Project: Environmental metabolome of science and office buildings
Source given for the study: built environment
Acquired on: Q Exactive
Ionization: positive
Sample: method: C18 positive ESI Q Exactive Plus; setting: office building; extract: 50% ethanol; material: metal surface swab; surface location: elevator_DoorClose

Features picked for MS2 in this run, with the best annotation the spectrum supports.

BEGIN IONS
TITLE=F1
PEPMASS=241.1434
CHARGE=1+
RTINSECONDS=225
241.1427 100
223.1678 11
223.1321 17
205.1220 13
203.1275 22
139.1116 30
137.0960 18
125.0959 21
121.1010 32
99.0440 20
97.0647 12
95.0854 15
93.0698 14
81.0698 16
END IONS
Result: Ion formula C13H21O4+; adduct and structure open. (p = 0.93).
Peak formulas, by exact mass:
  81.0698: C6H9+ (C7H12O4 lost)
  93.0698: C7H9+ (C6H12O4 lost)
  95.0854: C7H11+ (C6H10O4 lost)
  97.0647: C6H9O+ (C7H12O3 lost)
  99.0440: C5H7O2+ (C8H14O2 lost)
  121.1010: C9H13+ (C4H8O4 lost)
  125.0959: C8H13O+ (C5H8O3 lost)
  137.0960: C9H13O+ (C4H8O3 lost)
  139.1116: C9H15O+ (C4H6O3 lost)
  203.1275: C10H19O4+ (C3H2 lost)
  205.1220: C13H17O2+ (2 H2O lost)
  223.1321: C13H19O3+ (H2O lost)
  241.1427: precursor

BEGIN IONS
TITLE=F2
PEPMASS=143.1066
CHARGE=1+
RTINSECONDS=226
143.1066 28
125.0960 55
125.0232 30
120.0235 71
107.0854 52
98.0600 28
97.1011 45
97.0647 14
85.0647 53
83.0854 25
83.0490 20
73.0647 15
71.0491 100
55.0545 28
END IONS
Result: Ion formula C8H15O2+; adduct and structure open. (p = 1.00).
Peak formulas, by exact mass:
  55.0545: C4H7+ (C4H8O2 lost)
  71.0491: C4H7O+ (C4H8O lost)
  73.0647: C4H9O+ (C4H6O lost)
  83.0490: C5H7O+ (C3H8O lost)
  83.0854: C6H11+ (C2H4O2 lost)
  85.0647: C5H9O+ (C3H6O lost)
  97.0647: C6H9O+ (C2H6O lost)
  97.1011: C7H13+ (CH2O2 lost)
  107.0854: C8H11+ (2 H2O lost)
  125.0960: C8H13O+ (H2O lost)
  143.1066: precursor

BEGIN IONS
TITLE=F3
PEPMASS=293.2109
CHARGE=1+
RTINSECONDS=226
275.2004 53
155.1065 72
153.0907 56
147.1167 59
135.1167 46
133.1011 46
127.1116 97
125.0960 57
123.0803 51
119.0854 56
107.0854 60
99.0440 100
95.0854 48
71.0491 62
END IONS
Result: Ion formula C18H29O3+; adduct and structure open. (p = 1.00).
Peak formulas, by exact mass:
  71.0491: C4H7O+
  95.0854: C7H11+ (C11H18O3 lost)
  99.0440: C5H7O2+ (C13H22O lost)
  107.0854: C8H11+ (C10H18O3 lost)
  119.0854: C9H11+ (C9H18O3 lost)
  123.0803: C8H11O+ (C10H18O2 lost)
  125.0960: C8H13O+ (C10H16O2 lost)
  127.1116: C8H15O+ (C10H14O2 lost)
  133.1011: C10H13+ (C8H16O3 lost)
  135.1167: C10H15+ (C8H14O3 lost)
  147.1167: C11H15+ (C7H14O3 lost)
  153.0907: C9H13O2+ (C9H16O lost)
  155.1065: C9H15O2+ (C9H14O lost)
  275.2004: C18H27O2+ (H2O lost)
